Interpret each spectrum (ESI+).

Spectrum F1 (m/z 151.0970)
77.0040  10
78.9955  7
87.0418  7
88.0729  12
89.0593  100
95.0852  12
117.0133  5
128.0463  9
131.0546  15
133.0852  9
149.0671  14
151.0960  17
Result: Ion C6H15O4+, likely [M+H]+ of C6H14O4; structure open. (p = 0.98). RT 2.2 min.
Chance of each structure for C6H14O4 [M+H]+: Triethylene glycol, OCCOCCOCCO 0.46 | none of these 0.54

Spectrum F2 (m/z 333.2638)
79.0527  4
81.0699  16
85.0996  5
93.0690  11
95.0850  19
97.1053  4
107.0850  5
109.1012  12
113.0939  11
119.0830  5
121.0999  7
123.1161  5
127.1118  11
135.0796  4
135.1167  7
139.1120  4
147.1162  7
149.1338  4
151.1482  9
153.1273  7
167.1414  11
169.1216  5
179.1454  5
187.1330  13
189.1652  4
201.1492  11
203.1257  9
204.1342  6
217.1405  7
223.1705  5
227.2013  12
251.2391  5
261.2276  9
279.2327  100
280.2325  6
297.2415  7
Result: Ion C18H37O5+, likely [M+H]+ of C18H36O5; structure open. Class: Fatty Acyls. (p = 0.94). RT 3.4 min.
Chance of each structure for C18H36O5 [M+H]+: 10,11,12-trihydroxyoctadecanoic acid, CCCCCCC(O)C(O)C(O)CCCCCCCCC(=O)O 0.09 | 9,11,12-trihydroxyoctadecanoic acid, CCCCCCC(O)C(O)CC(O)CCCCCCCC(=O)O 0.04 | 9,10,12-trihydroxyoctadecanoic acid, CCCCCCC(O)CC(O)C(O)CCCCCCCC(=O)O 0.04 | Isophloionolic acid, O=C(O)CCCCCCCC(O)C(O)CCCCCCCCO 0.03 | none of these 0.80

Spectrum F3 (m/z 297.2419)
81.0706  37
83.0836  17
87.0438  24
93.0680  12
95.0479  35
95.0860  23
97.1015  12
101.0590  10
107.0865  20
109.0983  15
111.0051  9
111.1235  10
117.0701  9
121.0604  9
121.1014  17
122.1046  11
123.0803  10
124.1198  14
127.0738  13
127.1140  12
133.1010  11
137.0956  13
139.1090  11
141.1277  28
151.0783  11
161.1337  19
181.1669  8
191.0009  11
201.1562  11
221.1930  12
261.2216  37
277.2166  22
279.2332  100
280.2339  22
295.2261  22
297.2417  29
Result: The ion is C18H33O3+. (p = 1.00). RT 3.5 min.

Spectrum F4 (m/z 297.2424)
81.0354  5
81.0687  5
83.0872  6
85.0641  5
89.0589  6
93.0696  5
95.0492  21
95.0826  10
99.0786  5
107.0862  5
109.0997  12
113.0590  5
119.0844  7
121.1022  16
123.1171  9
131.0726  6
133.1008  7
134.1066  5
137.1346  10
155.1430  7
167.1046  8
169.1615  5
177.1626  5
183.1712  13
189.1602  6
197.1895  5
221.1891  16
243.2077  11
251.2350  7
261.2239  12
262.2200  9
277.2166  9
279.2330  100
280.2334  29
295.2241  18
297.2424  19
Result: The ion is C18H33O3+. (p = 1.00). RT 4.0 min.

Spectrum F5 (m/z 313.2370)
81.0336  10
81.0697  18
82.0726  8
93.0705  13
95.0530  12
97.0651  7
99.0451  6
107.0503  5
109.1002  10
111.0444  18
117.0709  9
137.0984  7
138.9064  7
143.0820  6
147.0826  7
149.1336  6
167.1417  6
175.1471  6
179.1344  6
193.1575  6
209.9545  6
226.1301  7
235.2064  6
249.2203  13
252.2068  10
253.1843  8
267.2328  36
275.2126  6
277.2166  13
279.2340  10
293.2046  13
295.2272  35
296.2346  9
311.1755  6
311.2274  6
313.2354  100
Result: The ion is C18H33O4+. (p = 1.00). RT 4.1 min.

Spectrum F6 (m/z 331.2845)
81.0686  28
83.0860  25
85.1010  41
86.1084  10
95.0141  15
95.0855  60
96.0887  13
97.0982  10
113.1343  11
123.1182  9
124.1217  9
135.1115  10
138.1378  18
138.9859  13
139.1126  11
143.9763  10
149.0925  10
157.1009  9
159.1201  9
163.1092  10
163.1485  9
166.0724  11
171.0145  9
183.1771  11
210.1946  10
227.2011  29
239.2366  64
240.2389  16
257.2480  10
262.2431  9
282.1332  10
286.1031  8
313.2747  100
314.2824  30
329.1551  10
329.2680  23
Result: The ion is C19H39O4+. (p = 1.00). RT 4.8 min.

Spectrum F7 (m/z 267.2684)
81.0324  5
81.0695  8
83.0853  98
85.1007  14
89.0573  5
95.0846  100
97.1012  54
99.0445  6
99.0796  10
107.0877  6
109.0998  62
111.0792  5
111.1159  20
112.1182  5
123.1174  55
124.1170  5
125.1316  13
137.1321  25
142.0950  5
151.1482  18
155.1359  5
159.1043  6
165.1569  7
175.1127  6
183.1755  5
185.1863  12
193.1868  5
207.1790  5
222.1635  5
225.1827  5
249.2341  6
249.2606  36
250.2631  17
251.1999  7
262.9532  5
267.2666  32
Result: The ion is C18H35O+. (p = 1.00). RT 5.0 min.

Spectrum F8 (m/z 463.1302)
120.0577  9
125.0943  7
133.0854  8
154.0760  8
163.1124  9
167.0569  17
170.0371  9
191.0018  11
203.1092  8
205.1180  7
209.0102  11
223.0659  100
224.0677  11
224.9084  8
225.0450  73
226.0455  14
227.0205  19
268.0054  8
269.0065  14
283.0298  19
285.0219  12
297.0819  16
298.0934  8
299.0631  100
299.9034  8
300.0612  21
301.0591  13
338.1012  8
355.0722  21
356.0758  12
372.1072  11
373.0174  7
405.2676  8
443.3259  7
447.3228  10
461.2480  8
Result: The ion is C23H22F3N2O3S+. (p = 1.00). RT 5.5 min.

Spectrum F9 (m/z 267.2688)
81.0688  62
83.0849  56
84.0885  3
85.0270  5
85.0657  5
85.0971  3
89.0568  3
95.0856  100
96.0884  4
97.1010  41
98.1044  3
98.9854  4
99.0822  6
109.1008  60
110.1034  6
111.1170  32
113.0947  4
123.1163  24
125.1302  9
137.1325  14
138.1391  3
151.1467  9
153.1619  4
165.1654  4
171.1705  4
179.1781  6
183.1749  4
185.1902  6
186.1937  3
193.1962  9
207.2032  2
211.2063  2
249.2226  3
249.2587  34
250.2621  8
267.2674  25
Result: The ion is C18H35O+. (p = 1.00). RT 5.6 min.

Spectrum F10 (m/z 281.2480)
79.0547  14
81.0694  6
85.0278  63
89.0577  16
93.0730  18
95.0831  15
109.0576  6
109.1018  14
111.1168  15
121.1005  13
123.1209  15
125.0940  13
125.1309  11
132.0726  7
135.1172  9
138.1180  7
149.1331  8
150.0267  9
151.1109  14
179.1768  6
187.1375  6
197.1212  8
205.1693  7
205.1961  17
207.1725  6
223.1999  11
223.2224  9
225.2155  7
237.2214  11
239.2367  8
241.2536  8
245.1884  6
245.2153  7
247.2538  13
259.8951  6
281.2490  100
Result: The ion is C18H33O2+. (p = 0.90). RT 6.0 min.

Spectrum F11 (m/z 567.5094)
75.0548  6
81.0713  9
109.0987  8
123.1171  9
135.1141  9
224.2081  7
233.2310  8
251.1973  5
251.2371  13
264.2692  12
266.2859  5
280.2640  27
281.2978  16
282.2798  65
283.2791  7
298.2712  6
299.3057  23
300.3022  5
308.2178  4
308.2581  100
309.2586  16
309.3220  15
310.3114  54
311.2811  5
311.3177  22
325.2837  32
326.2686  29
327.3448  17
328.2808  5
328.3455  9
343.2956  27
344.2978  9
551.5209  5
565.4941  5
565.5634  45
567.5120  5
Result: Ion C34H67N2O4+, likely [M+H]+ of C34H66N2O4; structure open. (p = 0.95). RT 8.7 min.

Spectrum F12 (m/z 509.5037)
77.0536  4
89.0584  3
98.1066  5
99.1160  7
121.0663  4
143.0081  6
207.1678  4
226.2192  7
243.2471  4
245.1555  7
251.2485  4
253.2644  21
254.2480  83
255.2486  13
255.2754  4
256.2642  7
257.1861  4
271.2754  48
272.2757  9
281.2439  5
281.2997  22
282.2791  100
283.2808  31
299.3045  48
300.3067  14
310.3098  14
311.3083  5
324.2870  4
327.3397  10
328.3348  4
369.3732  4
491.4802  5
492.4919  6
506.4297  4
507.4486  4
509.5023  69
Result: Ion C32H65N2O2+, likely [M+H]+ of C32H64N2O2; structure open. (p = 0.92). RT 8.7 min.
Chance of each structure for C32H64N2O2 [M+H]+: N-[2-(tetradecanoylamino)ethyl]hexadecanamide, CCCCCCCCCCCCCCCC(=O)NCCNC(=O)CCCCCCCCCCCCC 0.50 | none of these 0.50

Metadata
Mass spectrometer: maXis
Study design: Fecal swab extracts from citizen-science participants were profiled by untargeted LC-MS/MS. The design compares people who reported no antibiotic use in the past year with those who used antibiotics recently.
Method: RP C18 LC-MS/MS positive, maXis qTOF
Run type: blank
Project: AMG 500 antibiotics 09222016
